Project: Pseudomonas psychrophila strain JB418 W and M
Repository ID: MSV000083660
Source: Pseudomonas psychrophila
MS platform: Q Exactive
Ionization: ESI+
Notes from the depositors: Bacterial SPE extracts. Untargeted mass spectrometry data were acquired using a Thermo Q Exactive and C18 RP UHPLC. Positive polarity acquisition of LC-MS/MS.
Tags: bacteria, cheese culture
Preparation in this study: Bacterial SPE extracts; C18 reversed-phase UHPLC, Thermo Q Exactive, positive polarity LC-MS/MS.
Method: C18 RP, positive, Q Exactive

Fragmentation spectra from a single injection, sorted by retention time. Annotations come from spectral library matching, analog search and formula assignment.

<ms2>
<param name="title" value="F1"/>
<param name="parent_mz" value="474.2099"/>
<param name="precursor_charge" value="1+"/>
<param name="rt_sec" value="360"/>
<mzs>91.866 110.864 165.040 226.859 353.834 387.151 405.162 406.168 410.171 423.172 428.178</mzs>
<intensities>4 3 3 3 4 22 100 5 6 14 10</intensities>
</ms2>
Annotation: No confident match or formula.

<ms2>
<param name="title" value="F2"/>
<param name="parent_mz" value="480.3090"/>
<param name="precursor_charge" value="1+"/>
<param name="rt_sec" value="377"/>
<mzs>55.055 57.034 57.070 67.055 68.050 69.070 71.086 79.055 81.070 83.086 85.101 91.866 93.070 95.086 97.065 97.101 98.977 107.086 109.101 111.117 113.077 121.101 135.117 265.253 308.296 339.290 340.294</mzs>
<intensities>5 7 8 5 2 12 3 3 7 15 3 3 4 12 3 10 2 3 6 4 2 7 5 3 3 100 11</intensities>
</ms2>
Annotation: Level 3: LPE 18:1 | C23H46NO7P | [M+H]+.
Peak assignments: 339.290 C21H39O3+ | 135.117 C10H15+ | 121.101 C9H13+ | 111.117 C8H15+ | 109.101 C8H13+ | 97.101 C7H13+ | 95.086 C7H11+ | 83.086 C6H11+ | 81.070 C6H9+ | 69.070 C5H9+ | 67.055 C5H7+ | 57.070 C4H9+ | 57.034 C3H5O+ | 55.055 C4H7+

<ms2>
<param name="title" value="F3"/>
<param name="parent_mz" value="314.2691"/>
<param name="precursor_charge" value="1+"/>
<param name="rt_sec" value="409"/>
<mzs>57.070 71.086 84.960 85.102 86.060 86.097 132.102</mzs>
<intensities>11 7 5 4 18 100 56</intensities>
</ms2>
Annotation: Likely formula C18H35NO3 ([M+H]+, ion C18H36NO3+). Class: Carboxylic acids and derivatives. Confidence 0.97.
Ranked candidates for C18H35NO3 [M+H]+: 2-(dodecanoylamino)-4-methylpentanoic acid, CCCCCCCCCCCC(=O)NC(CC(C)C)C(=O)O: 0.30 | none of these: 0.70
Peak assignments: 132.102 C6H14NO2+ | 86.097 C5H12N+ | 86.060 C4H8NO+ | 85.102 C6H13+ | 71.086 C5H11+ | 57.070 C4H9+

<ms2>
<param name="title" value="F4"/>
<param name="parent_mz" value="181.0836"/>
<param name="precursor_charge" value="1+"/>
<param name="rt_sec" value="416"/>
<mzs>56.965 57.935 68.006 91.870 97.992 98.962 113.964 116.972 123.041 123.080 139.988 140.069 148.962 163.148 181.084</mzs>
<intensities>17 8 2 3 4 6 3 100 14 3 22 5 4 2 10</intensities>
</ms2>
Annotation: Unknown.

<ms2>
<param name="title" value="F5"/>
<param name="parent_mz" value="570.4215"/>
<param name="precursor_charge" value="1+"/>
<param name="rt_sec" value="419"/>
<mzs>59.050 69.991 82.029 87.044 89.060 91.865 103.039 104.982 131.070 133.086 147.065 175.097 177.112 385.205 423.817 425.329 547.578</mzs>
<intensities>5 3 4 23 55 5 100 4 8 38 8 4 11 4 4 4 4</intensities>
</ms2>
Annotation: Likely formula C28H56O10 ([M+NH4]+, ion C28H60NO10+). Class: Carboxylic acids and derivatives. Confidence 0.97.
Ranked candidates for C28H56O10 [M+NH4]+: CCCCCCCCCCCCOC(=O)COCCOCCOCCOCCOCCOCCOCCO (in silico): 0.12 | CCCCCCCCCCCCOCCOCCOCCOCCOCCOCCOCCOCC(=O)O: 0.05 | none of these: 0.83
Peak assignments: 177.112 C8H17O4+ | 175.097 C8H15O4+ | 147.065 C6H11O4+ | 133.086 C6H13O3+ | 131.070 C6H11O3+ | 103.039 C4H7O3+ | 89.060 C4H9O2+ | 87.044 C4H7O2+ | 59.050 C3H7O+

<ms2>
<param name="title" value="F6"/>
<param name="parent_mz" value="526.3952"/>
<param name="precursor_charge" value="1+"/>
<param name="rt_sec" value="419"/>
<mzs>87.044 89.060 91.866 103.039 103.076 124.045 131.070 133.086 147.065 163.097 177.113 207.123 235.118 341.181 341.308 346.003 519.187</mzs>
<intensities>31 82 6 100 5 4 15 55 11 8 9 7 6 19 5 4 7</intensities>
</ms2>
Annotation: Likely formula C26H52O9 ([M+NH4]+, ion C26H56NO9+). Confidence 0.98.
Ranked candidates for C26H52O9 [M+NH4]+: CCCCCCCCCCCCOC(=O)COCCOCCOCCOCCOCCOCCO (in silico): 0.12 | none of these: 0.88
Peak assignments: 341.181 C14H29O9+ | 235.118 C10H19O6+ | 207.123 C9H19O5+ | 177.113 C8H17O4+ | 163.097 C7H15O4+ | 147.065 C6H11O4+ | 133.086 C6H13O3+ | 131.070 C6H11O3+ | 103.076 C5H11O2+ | 103.039 C4H7O3+ | 89.060 C4H9O2+ | 87.044 C4H7O2+

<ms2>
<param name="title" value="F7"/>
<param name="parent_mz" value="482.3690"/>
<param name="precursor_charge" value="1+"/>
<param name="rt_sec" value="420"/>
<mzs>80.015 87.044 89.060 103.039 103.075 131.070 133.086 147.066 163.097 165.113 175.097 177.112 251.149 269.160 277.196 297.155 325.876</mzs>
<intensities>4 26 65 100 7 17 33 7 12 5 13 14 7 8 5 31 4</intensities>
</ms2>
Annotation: Likely formula C24H48O8 ([M+NH4]+, ion C24H52NO8+). Class: Carboxylic acids and derivatives. Confidence 0.99.
Peak assignments: 297.155 C12H25O8+ | 269.160 C11H25O7+ | 251.149 C11H23O6+ | 177.112 C8H17O4+ | 175.097 C8H15O4+ | 165.113 C7H17O4+ | 163.097 C7H15O4+ | 147.066 C6H11O4+ | 133.086 C6H13O3+ | 131.070 C6H11O3+ | 103.075 C5H11O2+ | 103.039 C4H7O3+ | 89.060 C4H9O2+ | 87.044 C4H7O2+

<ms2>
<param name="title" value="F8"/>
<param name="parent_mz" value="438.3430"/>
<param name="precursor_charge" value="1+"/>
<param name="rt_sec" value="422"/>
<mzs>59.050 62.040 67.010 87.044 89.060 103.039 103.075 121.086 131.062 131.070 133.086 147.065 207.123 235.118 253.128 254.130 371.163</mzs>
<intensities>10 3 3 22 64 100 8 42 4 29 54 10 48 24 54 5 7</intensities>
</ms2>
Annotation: Likely formula C22H44O7 ([M+NH4]+, ion C22H48NO7+). Confidence 0.90.
Ranked candidates for C22H44O7 [M+NH4]+: 3,6,9,12,15-Pentaoxaheptacosanoicacid, CCCCCCCCCCCCOCCOCCOCCOCCOCC(=O)O: 0.15 | CCCCCCCCCCCCOC(=O)COCCOCCOCCOCCO (in silico): 0.04 | none of these: 0.81
Peak assignments: 253.128 C10H21O7+ | 235.118 C10H19O6+ | 207.123 C9H19O5+ | 147.065 C6H11O4+ | 133.086 C6H13O3+ | 131.070 C6H11O3+ | 121.086 C5H13O3+ | 103.075 C5H11O2+ | 103.039 C4H7O3+ | 89.060 C4H9O2+ | 87.044 C4H7O2+ | 59.050 C3H7O+

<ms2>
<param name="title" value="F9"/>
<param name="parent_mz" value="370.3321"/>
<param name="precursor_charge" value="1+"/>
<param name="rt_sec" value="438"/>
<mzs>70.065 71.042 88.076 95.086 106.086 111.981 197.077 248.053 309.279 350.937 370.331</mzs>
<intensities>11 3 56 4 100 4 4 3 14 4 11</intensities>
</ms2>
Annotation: Lipid FA 18:1 amide of diethanolamine (C22H43NO3, [M+H]+); chains and positions are not fixed. Confidence 0.91.
Peak assignments: 370.331 C22H44NO3+ precursor | 309.279 C20H37O2+ (loss of C2H7NO) | 106.086 C4H12NO2+ | 95.086 C7H11+ | 88.076 C4H10NO+ | 70.065 C4H8N+

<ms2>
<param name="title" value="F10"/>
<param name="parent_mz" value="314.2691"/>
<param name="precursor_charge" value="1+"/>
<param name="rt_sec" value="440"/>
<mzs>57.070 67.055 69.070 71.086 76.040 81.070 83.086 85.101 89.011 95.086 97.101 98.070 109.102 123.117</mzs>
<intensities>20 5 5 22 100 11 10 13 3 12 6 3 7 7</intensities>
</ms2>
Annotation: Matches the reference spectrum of N-palmitoylglycine. Formula C18H35NO3, ion [M+H]+, structure CCCCCCCCCCCCCCCC(=O)NCC(=O)O. Chain, branch and double-bond positions are not determined.
Peak assignments: 123.117 C9H15+ | 109.102 C8H13+ | 97.101 C7H13+ | 95.086 C7H11+ | 85.101 C6H13+ | 83.086 C6H11+ | 81.070 C6H9+ | 76.040 C2H6NO2+ | 71.086 C5H11+ | 69.070 C5H9+ | 67.055 C5H7+ | 57.070 C4H9+

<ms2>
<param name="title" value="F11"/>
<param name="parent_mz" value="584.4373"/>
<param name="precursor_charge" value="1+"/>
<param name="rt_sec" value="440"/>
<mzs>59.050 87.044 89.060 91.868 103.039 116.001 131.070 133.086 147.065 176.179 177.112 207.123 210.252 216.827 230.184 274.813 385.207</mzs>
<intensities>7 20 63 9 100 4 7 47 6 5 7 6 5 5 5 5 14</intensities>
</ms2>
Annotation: Likely formula C29H58O10 ([M+NH4]+, ion C29H62NO10+). Confidence 0.97.
Ranked candidates for C29H58O10 [M+NH4]+: CCCCCCCCCCCCCOCCOCCOCCOCCOCCOCCOCCOCC(=O)O: 0.24 | none of these: 0.76
Peak assignments: 385.207 C16H33O10+ | 207.123 C9H19O5+ | 177.112 C8H17O4+ | 147.065 C6H11O4+ | 133.086 C6H13O3+ | 131.070 C6H11O3+ | 103.039 C4H7O3+ | 89.060 C4H9O2+ | 87.044 C4H7O2+ | 59.050 C3H7O+

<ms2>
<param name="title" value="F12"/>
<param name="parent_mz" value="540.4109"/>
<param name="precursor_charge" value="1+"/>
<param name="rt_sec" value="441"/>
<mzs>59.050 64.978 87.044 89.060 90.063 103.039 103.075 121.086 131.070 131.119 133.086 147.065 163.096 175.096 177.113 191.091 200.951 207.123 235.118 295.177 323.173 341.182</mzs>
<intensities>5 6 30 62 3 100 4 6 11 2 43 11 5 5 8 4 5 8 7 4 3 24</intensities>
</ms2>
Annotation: Likely formula C27H54O9 ([M+NH4]+, ion C27H58NO9+). Confidence 0.96.
Ranked candidates for C27H54O9 [M+NH4]+: CCCCCCCCCCCCCOCCOCCOCCOCCOCCOCCOCC(=O)O: 0.13 | none of these: 0.87
Peak assignments: 235.118 C10H19O6+ | 207.123 C9H19O5+ | 177.113 C8H17O4+ | 175.096 C8H15O4+ | 163.096 C7H15O4+ | 147.065 C6H11O4+ | 133.086 C6H13O3+ | 131.070 C6H11O3+ | 121.086 C5H13O3+ | 103.075 C5H11O2+ | 103.039 C4H7O3+ | 89.060 C4H9O2+ | 87.044 C4H7O2+ | 59.050 C3H7O+

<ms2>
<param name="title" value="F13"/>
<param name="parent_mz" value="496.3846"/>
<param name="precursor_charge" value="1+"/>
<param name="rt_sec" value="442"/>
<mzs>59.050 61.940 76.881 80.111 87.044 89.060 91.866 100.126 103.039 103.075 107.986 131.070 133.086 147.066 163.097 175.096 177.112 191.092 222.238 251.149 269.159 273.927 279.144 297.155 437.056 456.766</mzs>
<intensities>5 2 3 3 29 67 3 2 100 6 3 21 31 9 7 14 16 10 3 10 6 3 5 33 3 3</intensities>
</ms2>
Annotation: Likely formula C25H50O8 ([M+NH4]+, ion C25H54NO8+). Confidence 0.95.
Ranked candidates for C25H50O8 [M+NH4]+: CCCCCCCCCCCCCOCCOCCOCCOCCOCCOCC(=O)O: 0.07 | CCCCCCCCCCCCCOC(=O)COCCOCCOCCOCCOCCO (in silico): 0.03 | none of these: 0.90
Peak assignments: 297.155 C12H25O8+ | 269.159 C11H25O7+ | 251.149 C11H23O6+ | 191.092 C8H15O5+ | 177.112 C8H17O4+ | 175.096 C8H15O4+ | 163.097 C7H15O4+ | 147.066 C6H11O4+ | 133.086 C6H13O3+ | 131.070 C6H11O3+ | 103.075 C5H11O2+ | 103.039 C4H7O3+ | 89.060 C4H9O2+ | 87.044 C4H7O2+ | 59.050 C3H7O+

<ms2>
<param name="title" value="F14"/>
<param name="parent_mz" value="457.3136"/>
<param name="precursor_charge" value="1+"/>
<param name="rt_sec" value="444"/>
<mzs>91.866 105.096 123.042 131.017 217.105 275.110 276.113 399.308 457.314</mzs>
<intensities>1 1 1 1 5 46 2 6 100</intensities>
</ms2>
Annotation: Likely formula C23H46O7 ([M+Na]+, ion C23H46NaO7+). Confidence 0.99.
Ranked candidates for C23H46O7 [M+Na]+: CCCCCCCCCCCCCOCCOCCOCCOCCOCC(=O)O: 0.26 | none of these: 0.74
Peak assignments: 457.314 C23H46NaO7+ precursor | 399.308 C21H44NaO5+ (loss of C2H2O2) | 275.110 C10H20NaO7+ | 217.105 C8H18NaO5+

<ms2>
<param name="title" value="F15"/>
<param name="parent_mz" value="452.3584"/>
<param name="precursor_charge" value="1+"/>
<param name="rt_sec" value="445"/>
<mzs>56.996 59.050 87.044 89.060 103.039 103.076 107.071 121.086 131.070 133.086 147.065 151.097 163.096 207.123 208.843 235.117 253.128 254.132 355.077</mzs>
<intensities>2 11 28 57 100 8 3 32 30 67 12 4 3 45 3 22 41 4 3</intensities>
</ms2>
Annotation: Likely formula C23H46O7 ([M+NH4]+, ion C23H50NO7+). Confidence 0.93.
Peak assignments: 253.128 C10H21O7+ | 235.117 C10H19O6+ | 207.123 C9H19O5+ | 151.097 C6H15O4+ | 147.065 C6H11O4+ | 133.086 C6H13O3+ | 131.070 C6H11O3+ | 121.086 C5H13O3+ | 103.076 C5H11O2+ | 103.039 C4H7O3+ | 89.060 C4H9O2+ | 87.044 C4H7O2+ | 59.050 C3H7O+

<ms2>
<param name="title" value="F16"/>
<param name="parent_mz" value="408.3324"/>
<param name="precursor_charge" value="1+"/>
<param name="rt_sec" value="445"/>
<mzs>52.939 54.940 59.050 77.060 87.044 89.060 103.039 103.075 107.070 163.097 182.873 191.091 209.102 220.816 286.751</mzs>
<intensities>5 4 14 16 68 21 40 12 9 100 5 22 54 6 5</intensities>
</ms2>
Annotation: Likely formula C21H42O6 ([M+NH4]+, ion C21H46NO6+). Confidence 0.92.
Ranked candidates for C21H42O6 [M+NH4]+: 2-[2-[2-(2-tridecoxyethoxy)ethoxy]ethoxy]acetic acid, CCCCCCCCCCCCCOCCOCCOCCOCC(=O)O: 0.30 | none of these: 0.70
Peak assignments: 209.102 C8H17O6+ | 191.091 C8H15O5+ | 163.097 C7H15O4+ | 107.070 C4H11O3+ | 103.075 C5H11O2+ | 103.039 C4H7O3+ | 87.044 C4H7O2+ | 77.060 C3H9O2+ | 59.050 C3H7O+

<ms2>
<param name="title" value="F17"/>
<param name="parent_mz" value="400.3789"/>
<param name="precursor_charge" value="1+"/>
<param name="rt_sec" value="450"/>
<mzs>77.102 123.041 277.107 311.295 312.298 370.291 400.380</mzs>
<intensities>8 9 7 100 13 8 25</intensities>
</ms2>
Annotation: Ion formula C24H50NO3+; adduct and structure open. Confidence 0.92.
Peak assignments: 400.380 C24H50NO3+ precursor | 311.295 C20H39O2+ (loss of C4H11NO)

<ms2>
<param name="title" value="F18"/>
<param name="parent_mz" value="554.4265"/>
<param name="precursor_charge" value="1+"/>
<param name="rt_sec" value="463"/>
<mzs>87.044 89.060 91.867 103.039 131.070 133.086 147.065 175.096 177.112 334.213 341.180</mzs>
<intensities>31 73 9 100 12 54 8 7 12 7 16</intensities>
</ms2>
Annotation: Likely formula C28H56O9 ([M+NH4]+, ion C28H60NO9+). Confidence 0.99.
Ranked candidates for C28H56O9 [M+NH4]+: CCCCCCCCCCOCCOCCOCCOCCOCCOCCOCC(=O)OC(C)(C)C: 0.13 | CCCCCCCCCCCCCCOCCOCCOCCOCCOCCOCCOCC(=O)O: 0.06 | CCCCCCCCCCCCCCOC(=O)COCCOCCOCCOCCOCCOCCO (in silico): 0.05 | CCCCCCCCCCCCOCCOCCOCCOCCOCCOCCOCC(=O)OCC (in silico): 0.04 | none of these: 0.72
Peak assignments: 341.180 C14H29O9+ | 177.112 C8H17O4+ | 175.096 C8H15O4+ | 147.065 C6H11O4+ | 133.086 C6H13O3+ | 131.070 C6H11O3+ | 103.039 C4H7O3+ | 89.060 C4H9O2+ | 87.044 C4H7O2+
